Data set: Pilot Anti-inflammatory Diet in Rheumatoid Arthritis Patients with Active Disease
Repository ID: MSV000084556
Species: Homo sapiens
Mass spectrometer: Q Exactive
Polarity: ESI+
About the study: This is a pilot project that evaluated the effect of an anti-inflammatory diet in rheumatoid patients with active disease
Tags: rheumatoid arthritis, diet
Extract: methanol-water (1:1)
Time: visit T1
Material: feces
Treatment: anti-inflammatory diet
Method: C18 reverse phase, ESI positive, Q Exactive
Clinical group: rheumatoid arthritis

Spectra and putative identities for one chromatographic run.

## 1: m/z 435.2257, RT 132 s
(70.0659, 100) "C4H8N+",(72.0816, 26) "C4H10N+",(84.0450, 13) "C4H6NO+",(84.0814, 50) "C5H10N+",(86.0970, 54) "C5H12N+",(110.0717, 19) "C5H8N3+",(116.0709, 25) "C5H10NO2+",(129.1026, 20) "C6H13N2O+",(279.1345, 20) "C14H19N2O4+",(375.2030, 19) "C19H27N4O4+ (loss of C2H4O2)"
Identity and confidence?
Ion C21H31N4O6+, likely [M+H]+ of C21H30N4O6; structure open.

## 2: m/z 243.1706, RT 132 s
(84.0451, 6) "C4H6NO+",(84.0815, 4) "C5H10N+",(86.0971, 14) "C5H12N+",(132.1021, 6) "C6H14NO2+",(154.1228, 37) "C9H16NO+ (loss of C3H7NO2)",(172.1334, 10) "C9H18NO2+ (loss of C3H5NO)",(197.1284, 6) "C10H17N2O2+ (loss of C2H6O)",(208.1334, 100) "C12H18NO2+ (loss of H2O + NH3)",(225.1599, 19) "C12H21N2O2+ (loss of H2O)",(243.1705, 19) "precursor"
Identity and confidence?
Ion C12H23N2O3+, likely [M+H]+ of C12H22N2O3; structure open. Likely class: Carboxylic acids and derivatives.
Ranked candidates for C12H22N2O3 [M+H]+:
19% CC(N)C(=O)NCC1(CC(=O)O)CCCCC1
15% 2-[1-[(3-aminopropanoylamino)methyl]cyclohexyl]acetic acid, NCCC(=O)NCC1(CC(=O)O)CCCCC1
66% other

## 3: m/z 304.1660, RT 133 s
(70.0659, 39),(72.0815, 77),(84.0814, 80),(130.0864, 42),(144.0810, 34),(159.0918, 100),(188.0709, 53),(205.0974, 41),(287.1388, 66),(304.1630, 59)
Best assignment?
Unknown.

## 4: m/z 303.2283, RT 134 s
(84.0815, 43) "C5H10N+",(86.0971, 9) "C5H12N+",(124.1124, 10) "C8H14N+",(130.0866, 33) "C6H12NO2+",(142.1229, 13) "C8H16NO+",(144.1021, 78) "C7H14NO2+",(187.1443, 18) "C9H19N2O2+",(205.1550, 21) "C9H21N2O3+ (loss of C6H10O)",(285.2176, 15) "C15H29N2O3+ (loss of H2O)",(303.2280, 100) "precursor"
Annotation?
Ion C15H31N2O4+, likely [M+H]+ of C15H30N2O4; structure open. Likely class: Carboxylic acids and derivatives.

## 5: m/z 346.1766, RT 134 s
(70.0658, 21) "C4H8N+",(72.0815, 12) "C4H10N+",(84.0814, 100) "C5H10N+",(86.0971, 28) "C5H12N+",(110.0970, 13) "C7H12N+",(116.0711, 11) "C5H10NO2+",(120.0811, 11) "C8H10N+",(129.1024, 12) "C6H13N2O+",(300.1713, 38) "C17H22N3O2+ (loss of CH2O2)",(346.1768, 49) "precursor"
Identity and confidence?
Best ion formula, uncertain: C18H24N3O4+.
Ranked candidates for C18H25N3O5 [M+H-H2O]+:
30% Libenzapril, NCCCCC(NC1CCc2ccccc2N(CC(=O)O)C1=O)C(=O)O
70% other

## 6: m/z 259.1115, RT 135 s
(70.0661, 14) "C4H8N+",(72.0816, 100) "C4H10N+",(84.0814, 33) "C5H10N+",(86.0975, 12) "C5H12N+",(114.0918, 70) "C6H12NO+",(146.0274, 29) "C5H8NO2S+",(154.0686, 20) "C8H12NS+",(217.1009, 41) "C9H17N2O2S+ (loss of C2H2O)",(241.1015, 20) "C11H17N2O2S+ (loss of H2O)",(259.1121, 99) "precursor"
Best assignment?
The ion is C11H19N2O3S+.

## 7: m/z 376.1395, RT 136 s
(70.0659, 74) "C4H8N+",(72.0816, 45) "C4H10N+",(84.0815, 100) "C5H10N+",(86.0970, 84) "C5H12N+",(116.0709, 43) "C5H10NO2+",(120.0810, 39) "C8H10N+",(129.1025, 40),(295.0965, 99) "C18H15O4+ (loss of CH7NO3)",(330.1332, 39) "C18H20NO5+ (loss of CH2O2)",(376.1373, 37) "precursor"
Annotation?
The ion is C19H22NO7+.

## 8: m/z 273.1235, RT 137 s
(70.0658, 18) "C4H8N+",(72.0816, 9) "C4H10N+",(84.0815, 45) "C5H10N+",(86.0971, 27) "C5H12N+",(130.0867, 8) "C6H12NO2+",(140.1074, 12),(209.1075, 54) "C14H13N2+ (loss of CH2O2 + H2O)",(255.1131, 100) "C15H15N2O2+ (loss of H2O)",(255.1703, 9),(273.1245, 56) "precursor"
Annotation?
Ion C15H17N2O3+, likely [M+H]+ of C15H16N2O3; structure open.

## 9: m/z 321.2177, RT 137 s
(70.0659, 4) "C4H8N+",(84.0815, 19) "C5H10N+",(86.0971, 12) "C5H12N+",(108.0811, 3) "C7H10N+",(122.0968, 18) "C8H12N+",(130.0865, 13) "C6H12NO2+",(206.1544, 3) "C13H20NO+",(251.1756, 6) "C14H23N2O2+ (loss of C4H6O)",(277.2281, 4) "C17H29N2O+ (loss of CO2)",(321.2174, 100) "precursor"
Best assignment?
The ion is C18H29N2O3+.

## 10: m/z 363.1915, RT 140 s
(70.0659, 48) "C4H8N+",(72.0815, 5) "C4H10N+",(84.0814, 13) "C5H10N+",(86.0971, 10) "C5H12N+",(101.0603, 12) "C5H9O2+",(116.0710, 5) "C5H10NO2+",(120.0813, 4) "C8H10N+",(129.1022, 4) "C6H13N2O+",(170.1177, 100) "C9H16NO2+",(363.1919, 47) "precursor"
What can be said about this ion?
Ion C19H27N2O5+, likely [M+H]+ of C19H26N2O5; structure open.

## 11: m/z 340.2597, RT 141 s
(70.0659, 40) "C4H8N+",(84.0814, 50) "C5H10N+",(86.0971, 35) "C5H12N+",(96.0814, 26) "C6H10N+",(114.0918, 24) "C6H12NO+",(120.0813, 19) "C8H10N+",(209.1652, 53) "C12H21N2O+",(227.1758, 20) "C12H23N2O2+",(322.2489, 100) "C18H32N3O2+ (loss of H2O)",(340.2598, 92) "precursor"
What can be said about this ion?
Best ion formula, uncertain: C18H34N3O3+.
Ranked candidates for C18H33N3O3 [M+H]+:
38% O=C1CCCCCNC(=O)CCCCCNC(=O)CCCCCN1
62% other

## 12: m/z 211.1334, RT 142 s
(84.0814, 24),(93.0704, 14) "C7H9+",(133.1013, 100) "C10H13+ (loss of C2H6O3)",(147.1169, 25) "C11H15+ (loss of CH2O2 + H2O)",(148.1122, 19),(151.1119, 65) "C10H15O+ (piece *C1CCC(=O)C1CC=CCC)",(155.0703, 22) "C8H11O3+ (piece *CC1C(=O)CCC1CC(=O)O)",(175.1117, 15) "C12H15O+ (loss of 2 H2O)",(193.1220, 37) "C12H17O2+ (loss of H2O)",(211.1328, 27) "precursor"
Which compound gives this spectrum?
[M+H]+ of Jasmonic acid (C12H18O3); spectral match. CCC=CCC1C(=O)CCC1CC(=O)O

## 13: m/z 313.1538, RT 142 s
(70.0659, 7) "C4H8N+",(72.0816, 5) "C4H10N+",(84.0815, 14) "C5H10N+",(86.0971, 8) "C5H12N+",(116.0706, 3) "C5H10NO2+",(120.0810, 6) "C8H10N+",(121.0890, 7) "C8H11N+•",(166.0864, 18) "C9H12NO2+",(267.1495, 8) "C17H19N2O+ (loss of CH2O2)",(313.1563, 100) "precursor"
What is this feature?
Ion C18H21N2O3+, likely [M+H]+ of C18H20N2O3; structure open.
Ranked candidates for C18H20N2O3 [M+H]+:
23% Phe-Phe, NC(Cc1ccccc1)C(=O)NC(Cc1ccccc1)C(=O)O
77% other

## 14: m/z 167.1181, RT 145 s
(55.0551, 15) "C4H7+",(83.0862, 49) "C6H11+ (loss of C3H4N2O)",(107.0859, 2),(126.0916, 100) "C7H12NO+ (loss of C2H3N)",(167.1181, 33) "precursor"
Annotation?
The ion is C9H15N2O+.

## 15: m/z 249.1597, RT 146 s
(70.0658, 13) "C4H8N+",(72.0816, 11) "C4H10N+",(84.0811, 10) "C5H10N+",(86.0970, 8) "C5H12N+",(95.0608, 18) "C5H7N2+",(95.0863, 5) "C7H11+",(96.0450, 46) "C5H6NO+",(116.0712, 6) "C5H10NO2+",(154.1227, 33) "C9H16NO+ (loss of C5H5NO)",(249.1603, 100) "precursor"
Identity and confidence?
Ion C14H21N2O2+, likely [M+H]+ of C14H20N2O2; structure open.

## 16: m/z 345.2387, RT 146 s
(70.0660, 4) "C4H8N+",(84.0814, 7) "C5H10N+",(86.0971, 31) "C5H12N+",(101.0602, 8) "C5H9O2+",(112.0761, 6) "C6H10NO+",(123.0443, 3),(168.1384, 28) "C10H18NO+",(186.1490, 100) "C10H20NO2+",(196.1334, 8) "C11H18NO2+",(345.2393, 27) "precursor"
What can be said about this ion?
Ion C17H33N2O5+, likely [M+H]+ of C17H32N2O5; structure open.

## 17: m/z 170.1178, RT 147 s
(85.0654, 23) "C5H9O+ (loss of C4H7NO)",(95.0861, 27) "C7H11+ (loss of C2H5NO2)",(96.0449, 14) "C5H6NO+ (loss of C4H10O)",(96.0813, 11) "C6H10N+ (loss of C3H6O2)",(97.0653, 10) "C6H9O+ (loss of C3H7NO)",(110.0605, 60) "C6H8NO+ (loss of C3H8O)",(110.0968, 30) "C7H12N+ (loss of C2H4O2)",(138.0915, 100) "C8H12NO+ (loss of CH4O)",(140.1071, 23) "C8H14NO+ (loss of CH2O)",(170.1176, 58) "precursor"
Which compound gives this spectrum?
The ion is C9H16NO2+.

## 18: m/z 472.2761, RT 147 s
(70.0659, 34),(84.0814, 27),(86.0970, 40),(87.0447, 46) "C4H7O2+",(89.0603, 100) "C4H9O2+",(99.0446, 44) "C5H7O2+",(111.0446, 29) "C6H7O2+",(133.0861, 50) "C6H13O3+",(155.0703, 26) "C8H11O3+",(455.2491, 44) "C20H39O11+ (loss of NH3)"
What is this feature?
The ion is C20H42NO11+.

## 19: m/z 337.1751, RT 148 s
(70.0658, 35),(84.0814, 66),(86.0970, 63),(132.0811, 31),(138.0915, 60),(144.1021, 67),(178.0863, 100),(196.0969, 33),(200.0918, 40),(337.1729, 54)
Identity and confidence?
Not annotated.

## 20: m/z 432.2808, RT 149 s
(70.0659, 14),(72.0815, 10),(84.0815, 13),(86.0970, 21),(89.0603, 100) "C4H9O2+",(116.0711, 9),(129.1025, 9),(133.0861, 61) "C6H13O3+",(177.1125, 20) "C8H17O4+",(415.2533, 13) "C18H39O10+ (loss of NH3)"
Annotation?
The ion is C18H42NO10+.
